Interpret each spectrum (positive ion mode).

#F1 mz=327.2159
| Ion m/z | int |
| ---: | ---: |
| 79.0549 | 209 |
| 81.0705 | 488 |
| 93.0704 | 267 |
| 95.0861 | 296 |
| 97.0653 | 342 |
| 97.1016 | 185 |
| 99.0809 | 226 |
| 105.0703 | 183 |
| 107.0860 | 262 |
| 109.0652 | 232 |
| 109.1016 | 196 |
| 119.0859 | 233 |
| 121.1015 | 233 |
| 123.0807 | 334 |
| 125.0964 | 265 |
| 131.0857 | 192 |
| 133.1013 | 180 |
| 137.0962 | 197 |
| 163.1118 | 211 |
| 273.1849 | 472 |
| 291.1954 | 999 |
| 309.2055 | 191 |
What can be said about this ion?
Main product ions: 291.1954 C18H27O3+, 273.1849 C18H25O2+, 97.0653 C6H9O+, 81.0705 C6H9+. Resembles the [M+H-2H2O]+ spectrum of FA 18:2;O3 (m/z 293.2111); the precursor differs by +H2O2. Ion formula C18H31O5+. Treat the relationship as a lead only. It comes off at 5.0 min.

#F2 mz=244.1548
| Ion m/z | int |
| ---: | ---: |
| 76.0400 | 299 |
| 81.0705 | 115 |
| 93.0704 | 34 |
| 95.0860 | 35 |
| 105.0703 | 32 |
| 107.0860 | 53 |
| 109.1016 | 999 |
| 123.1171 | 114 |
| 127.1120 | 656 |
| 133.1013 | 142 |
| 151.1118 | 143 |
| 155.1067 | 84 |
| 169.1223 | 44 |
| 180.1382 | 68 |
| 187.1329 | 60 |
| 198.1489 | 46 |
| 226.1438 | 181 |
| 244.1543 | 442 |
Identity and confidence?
Fragments: 127.1120 C8H15O+, 109.1016 C8H13+. Composition C12H22NO4+; not identified further. Likely class: Carboxylic acids and derivatives. Estimated probability 1.00. It comes off at 5.2 min.

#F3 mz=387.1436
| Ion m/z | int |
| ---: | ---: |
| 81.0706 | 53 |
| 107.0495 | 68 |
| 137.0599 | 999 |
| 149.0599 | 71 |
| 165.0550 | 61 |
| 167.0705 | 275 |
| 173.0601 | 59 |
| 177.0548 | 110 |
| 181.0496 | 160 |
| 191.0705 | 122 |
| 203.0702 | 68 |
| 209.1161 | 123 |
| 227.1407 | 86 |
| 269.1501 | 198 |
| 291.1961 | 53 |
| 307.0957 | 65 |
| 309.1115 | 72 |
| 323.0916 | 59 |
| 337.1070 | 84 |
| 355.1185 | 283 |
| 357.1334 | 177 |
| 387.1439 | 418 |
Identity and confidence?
Main product ions: 355.1185 C20H19O6+, 167.0705 C9H11O3+, 137.0599 C8H9O2+. Composition C21H23O7+; not identified further. Estimated probability 0.94. It comes off at 5.3 min.

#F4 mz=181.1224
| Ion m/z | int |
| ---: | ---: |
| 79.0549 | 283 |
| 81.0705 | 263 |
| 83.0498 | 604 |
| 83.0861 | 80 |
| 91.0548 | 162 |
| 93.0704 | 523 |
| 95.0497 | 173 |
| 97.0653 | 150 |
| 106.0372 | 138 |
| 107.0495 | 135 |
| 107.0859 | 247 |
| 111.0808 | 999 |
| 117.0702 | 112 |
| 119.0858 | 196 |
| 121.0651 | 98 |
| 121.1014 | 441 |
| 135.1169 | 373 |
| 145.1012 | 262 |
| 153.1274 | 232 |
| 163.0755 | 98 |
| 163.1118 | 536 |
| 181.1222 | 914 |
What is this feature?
Fragments: 163.1118 C11H15O+, 111.0808 C7H11O+, 83.0498 C5H7O+. Composition C11H17O2+; not identified further. Estimated probability 1.00. It comes off at 5.0 min.

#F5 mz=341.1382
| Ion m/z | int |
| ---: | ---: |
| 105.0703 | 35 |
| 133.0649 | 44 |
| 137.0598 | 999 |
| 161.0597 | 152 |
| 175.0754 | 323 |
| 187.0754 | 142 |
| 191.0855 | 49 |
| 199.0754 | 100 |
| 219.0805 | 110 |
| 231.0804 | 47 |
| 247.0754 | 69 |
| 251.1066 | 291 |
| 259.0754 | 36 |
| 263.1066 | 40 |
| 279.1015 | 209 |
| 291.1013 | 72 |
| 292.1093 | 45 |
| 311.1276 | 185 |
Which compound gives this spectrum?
Peaks explained: 311.1276 C19H19O4+, 279.1015 C18H15O3+, 251.1066 C17H15O2+, 175.0754 C11H11O2+, 161.0597 C10H9O2+, 137.0598 C8H9O2+. Composition C20H21O5+; not identified further. Estimated probability 1.00. It comes off at 5.1 min.

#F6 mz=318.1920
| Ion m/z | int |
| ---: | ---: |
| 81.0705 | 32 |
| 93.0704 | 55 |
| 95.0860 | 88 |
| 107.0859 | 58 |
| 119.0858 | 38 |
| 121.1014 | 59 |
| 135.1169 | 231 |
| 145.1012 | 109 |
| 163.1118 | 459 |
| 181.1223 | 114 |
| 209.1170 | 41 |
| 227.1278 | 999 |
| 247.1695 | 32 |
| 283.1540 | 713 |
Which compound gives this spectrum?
Fragment formulas: 283.1540 C15H23O5+, 227.1278 C12H19O4+, 181.1223 C11H17O2+, 163.1118 C11H15O+, 145.1012 C11H13+, 135.1169 C10H15+. Likely formula C15H24O6 ([M+NH4]+, ion C15H28NO6+). Estimated probability 0.96. It comes off at 5.2 min.

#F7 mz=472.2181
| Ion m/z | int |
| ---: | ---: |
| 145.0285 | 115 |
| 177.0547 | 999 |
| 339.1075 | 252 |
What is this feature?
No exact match. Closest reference: Grandidentoside, O=C(C=Cc1ccc(O)c(O)c1)OC1C(OC2CCCCC2O)OC(CO)C(O)C1O ([M+NH4]+ 458.2021), shifted by +14.0157 (+CH2). So [M+NH4]+ of C22H30O10. Reads as one more CH2 (methylated form or homolog). Treat the relationship as a lead only. It comes off at 5.0 min.

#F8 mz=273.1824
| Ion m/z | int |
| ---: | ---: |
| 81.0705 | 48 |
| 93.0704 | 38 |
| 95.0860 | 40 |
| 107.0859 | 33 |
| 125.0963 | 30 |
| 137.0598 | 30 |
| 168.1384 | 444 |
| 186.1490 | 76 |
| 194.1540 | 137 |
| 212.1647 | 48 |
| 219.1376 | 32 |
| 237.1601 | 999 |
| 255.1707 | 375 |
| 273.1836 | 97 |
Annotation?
Unknown. It comes off at 4.9 min.

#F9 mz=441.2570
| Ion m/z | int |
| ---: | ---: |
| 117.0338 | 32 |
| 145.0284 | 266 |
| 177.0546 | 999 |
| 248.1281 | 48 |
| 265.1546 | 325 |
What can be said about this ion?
Unknown. It comes off at 5.2 min.

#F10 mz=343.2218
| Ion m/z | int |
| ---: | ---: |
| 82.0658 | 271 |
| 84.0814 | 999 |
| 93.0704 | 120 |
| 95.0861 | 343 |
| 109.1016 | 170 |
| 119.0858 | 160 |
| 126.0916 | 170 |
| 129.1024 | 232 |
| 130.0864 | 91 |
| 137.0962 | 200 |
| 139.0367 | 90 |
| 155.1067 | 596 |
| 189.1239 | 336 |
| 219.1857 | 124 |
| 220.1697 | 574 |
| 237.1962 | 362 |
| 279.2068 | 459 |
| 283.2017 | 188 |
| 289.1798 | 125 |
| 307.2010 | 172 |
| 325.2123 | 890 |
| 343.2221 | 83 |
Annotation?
Assigned ions: 325.2123 C17H29N2O4+, 84.0814 C5H10N+. Likely formula C17H30N2O5 ([M+H]+, ion C17H31N2O5+). Likely class: Carboxylic acids and derivatives. Estimated probability 0.98. It comes off at 5.1 min.
Candidates for C17H30N2O5 [M+H]+, with the chance of each: 0.10 CC(=O)CCCCCCC(=O)NCCCCC(NC(C)=O)C(=O)O (in silico) | 0.04 CCCCCC(=O)CCC(=O)NCCCCC(NC(C)=O)C(=O)O (in silico) | 0.86 other

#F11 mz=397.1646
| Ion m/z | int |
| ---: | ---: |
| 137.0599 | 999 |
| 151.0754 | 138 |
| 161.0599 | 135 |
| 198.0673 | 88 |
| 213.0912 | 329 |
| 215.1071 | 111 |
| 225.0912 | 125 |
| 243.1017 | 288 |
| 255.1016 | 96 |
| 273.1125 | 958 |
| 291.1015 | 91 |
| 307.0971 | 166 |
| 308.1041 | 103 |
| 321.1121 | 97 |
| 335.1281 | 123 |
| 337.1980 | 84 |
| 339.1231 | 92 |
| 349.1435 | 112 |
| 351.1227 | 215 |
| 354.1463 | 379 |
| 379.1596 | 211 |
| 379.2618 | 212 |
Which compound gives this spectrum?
Fragments: 273.1125 C16H17O4+, 137.0599 C8H9O2+. Composition C23H25O6+; not identified further. Estimated probability 0.98. It comes off at 5.0 min.

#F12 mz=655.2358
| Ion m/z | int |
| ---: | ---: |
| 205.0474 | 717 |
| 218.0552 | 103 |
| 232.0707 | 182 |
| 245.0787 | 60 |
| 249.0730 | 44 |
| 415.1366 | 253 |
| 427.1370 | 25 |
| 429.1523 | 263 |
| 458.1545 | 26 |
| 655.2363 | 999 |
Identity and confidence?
Assigned ions: 429.1523 C21H26NaO8+, 415.1366 C20H24NaO8+, 205.0474 C9H10NaO4+. Likely formula C32H40O13 ([M+Na]+, ion C32H40NaO13+). Estimated probability 0.97. It comes off at 5.1 min.
Candidates for C32H40O13 [M+Na]+, with the chance of each: 0.08 COc1cc(C(O)C(CO)Oc2c(OC)cc(C(O)C(CO)Oc3c(OC)cc(C=CCO)cc3OC)cc2OC)ccc1O (in silico) | 0.03 COc1cc(C(O)C(CO)Oc2c(OC)cc(C=CCO)cc2OC)ccc1OC(CO)C(O)c1cc(OC)c(O)c(OC)c1 (in silico) | 0.89 other

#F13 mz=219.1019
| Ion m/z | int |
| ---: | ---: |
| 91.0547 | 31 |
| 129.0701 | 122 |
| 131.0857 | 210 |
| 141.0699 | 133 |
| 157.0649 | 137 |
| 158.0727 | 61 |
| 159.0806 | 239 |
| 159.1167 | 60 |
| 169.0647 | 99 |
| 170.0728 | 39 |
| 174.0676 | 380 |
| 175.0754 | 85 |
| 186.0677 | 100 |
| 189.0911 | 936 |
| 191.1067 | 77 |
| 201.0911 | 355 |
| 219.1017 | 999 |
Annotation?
Fragment formulas: 201.0911 C13H13O2+, 189.0911 C12H13O2+, 159.0806 C11H11O+, 157.0649 C11H9O+, 141.0699 C11H9+, 131.0857 C10H11+. Composition C13H15O3+; not identified further. Estimated probability 1.00. It comes off at 5.0 min.

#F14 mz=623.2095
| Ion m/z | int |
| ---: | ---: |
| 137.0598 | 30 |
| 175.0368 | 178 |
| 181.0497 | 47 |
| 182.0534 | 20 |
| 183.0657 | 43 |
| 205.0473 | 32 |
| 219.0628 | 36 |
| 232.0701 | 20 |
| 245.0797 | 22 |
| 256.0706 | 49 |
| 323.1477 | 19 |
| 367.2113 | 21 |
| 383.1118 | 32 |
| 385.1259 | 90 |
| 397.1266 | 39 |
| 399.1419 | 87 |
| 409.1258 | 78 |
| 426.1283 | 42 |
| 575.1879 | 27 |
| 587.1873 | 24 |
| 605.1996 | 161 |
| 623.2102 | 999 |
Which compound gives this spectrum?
Fragment formulas: 605.1996 C31H34NaO11+, 175.0368 C8H8NaO3+. Likely formula C31H36O12 ([M+Na]+, ion C31H36NaO12+). Estimated probability 0.96. It comes off at 5.2 min.
Candidates for C31H36O12 [M+Na]+, with the chance of each: 0.12 COc1cc(C(O)C(CO)Oc2c(OC)cc(C3Oc4c(OC)cc(C=CCO)cc4C3(O)CO)cc2OC)ccc1O (in silico) | 0.03 COc1cc(C(O)C(CO)Oc2ccc(C3OCC(C(=O)c4cc(OC)c(O)c(OC)c4)C3CO)cc2OC)ccc1O (in silico) | 0.85 other

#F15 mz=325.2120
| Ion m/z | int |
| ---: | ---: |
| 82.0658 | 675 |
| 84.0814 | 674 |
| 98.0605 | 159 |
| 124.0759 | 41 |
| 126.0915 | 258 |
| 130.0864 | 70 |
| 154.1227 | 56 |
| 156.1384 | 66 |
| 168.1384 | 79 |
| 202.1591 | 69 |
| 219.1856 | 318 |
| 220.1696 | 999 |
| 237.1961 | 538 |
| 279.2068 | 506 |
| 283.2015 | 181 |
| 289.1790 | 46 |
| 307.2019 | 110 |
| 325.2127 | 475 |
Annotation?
Peaks explained: 279.2068 C16H27N2O2+, 237.1961 C14H25N2O+, 220.1696 C14H22NO+, 219.1856 C14H23N2+, 84.0814 C5H10N+, 82.0658 C5H8N+. Composition C17H29N2O4+; not identified further. Likely class: Carboxylic acids and derivatives. Estimated probability 0.94. May be an in-source fragment of F10. It comes off at 5.1 min.

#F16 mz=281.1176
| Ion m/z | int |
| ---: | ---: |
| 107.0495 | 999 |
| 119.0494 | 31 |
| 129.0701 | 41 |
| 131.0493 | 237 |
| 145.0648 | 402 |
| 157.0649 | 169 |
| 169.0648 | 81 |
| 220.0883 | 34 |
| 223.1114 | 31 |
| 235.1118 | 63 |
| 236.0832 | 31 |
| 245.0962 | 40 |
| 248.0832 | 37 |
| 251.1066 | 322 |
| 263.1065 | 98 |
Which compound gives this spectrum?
Assigned ions: 263.1065 C18H15O2+, 251.1066 C17H15O2+, 157.0649 C11H9O+, 145.0648 C10H9O+, 131.0493 C9H7O+, 107.0495 C7H7O+. Composition C18H17O3+; not identified further. Estimated probability 1.00. It comes off at 5.2 min.

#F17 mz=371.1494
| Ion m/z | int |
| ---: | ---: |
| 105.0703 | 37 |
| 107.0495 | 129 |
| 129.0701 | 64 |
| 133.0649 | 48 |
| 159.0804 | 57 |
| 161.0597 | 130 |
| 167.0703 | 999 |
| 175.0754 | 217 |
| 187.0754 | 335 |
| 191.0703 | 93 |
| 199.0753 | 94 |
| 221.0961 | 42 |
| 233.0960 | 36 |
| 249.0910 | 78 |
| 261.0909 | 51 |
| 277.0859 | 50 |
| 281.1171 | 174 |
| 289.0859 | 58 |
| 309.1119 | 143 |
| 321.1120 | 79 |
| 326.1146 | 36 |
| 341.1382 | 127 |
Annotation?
Tentative composition C21H23O6+. Estimated probability 0.88. It comes off at 5.0 min.

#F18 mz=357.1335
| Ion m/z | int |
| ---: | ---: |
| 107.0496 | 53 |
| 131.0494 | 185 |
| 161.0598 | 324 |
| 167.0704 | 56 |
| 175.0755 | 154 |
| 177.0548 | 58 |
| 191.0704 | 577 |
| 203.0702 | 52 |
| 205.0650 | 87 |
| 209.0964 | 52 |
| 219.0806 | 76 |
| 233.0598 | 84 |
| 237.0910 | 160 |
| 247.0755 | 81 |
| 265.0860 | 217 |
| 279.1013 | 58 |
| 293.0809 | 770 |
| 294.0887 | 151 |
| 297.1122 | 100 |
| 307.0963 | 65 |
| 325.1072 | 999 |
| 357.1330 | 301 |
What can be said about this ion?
Fragment formulas: 325.1072 C19H17O5+, 293.0809 C18H13O4+, 265.0860 C17H13O3+, 191.0704 C11H11O3+, 161.0598 C10H9O2+, 131.0494 C9H7O+. Composition C20H21O6+; not identified further. Estimated probability 0.99. It comes off at 5.3 min.

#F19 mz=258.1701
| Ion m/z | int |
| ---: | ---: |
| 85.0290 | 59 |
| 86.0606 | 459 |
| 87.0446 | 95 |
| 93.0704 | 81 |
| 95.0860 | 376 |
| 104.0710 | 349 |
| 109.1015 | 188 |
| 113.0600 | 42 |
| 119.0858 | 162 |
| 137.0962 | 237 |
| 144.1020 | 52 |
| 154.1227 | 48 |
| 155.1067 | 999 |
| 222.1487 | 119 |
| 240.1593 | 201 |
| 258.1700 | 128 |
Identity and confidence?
Likely formula C13H23NO4 ([M+H]+, ion C13H24NO4+). Estimated probability 0.89. It comes off at 5.1 min.

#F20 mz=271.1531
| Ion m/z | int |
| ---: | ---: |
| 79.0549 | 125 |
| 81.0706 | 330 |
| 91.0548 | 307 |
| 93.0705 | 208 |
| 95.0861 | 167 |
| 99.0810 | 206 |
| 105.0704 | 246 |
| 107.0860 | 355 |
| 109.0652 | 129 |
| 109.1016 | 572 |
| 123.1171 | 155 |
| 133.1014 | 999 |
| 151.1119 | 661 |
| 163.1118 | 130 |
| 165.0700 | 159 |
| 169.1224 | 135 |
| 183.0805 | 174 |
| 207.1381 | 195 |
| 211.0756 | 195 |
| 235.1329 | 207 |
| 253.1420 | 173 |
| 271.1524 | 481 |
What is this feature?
Peaks explained: 151.1119 C10H15O+, 133.1014 C10H13+, 109.1016 C8H13+, 107.0860 C8H11+. Composition C14H23O5+; not identified further. Estimated probability 0.99. It comes off at 5.3 min.

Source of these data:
Organism: Mus musculus
Acquired on: Q Exactive
Study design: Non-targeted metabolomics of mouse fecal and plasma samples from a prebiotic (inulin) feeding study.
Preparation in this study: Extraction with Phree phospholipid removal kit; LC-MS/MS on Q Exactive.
Extract: Phree phospholipid removal kit
Treatment: inulin prebiotic
Dataset: Plasma and Fecal Samples
Accession: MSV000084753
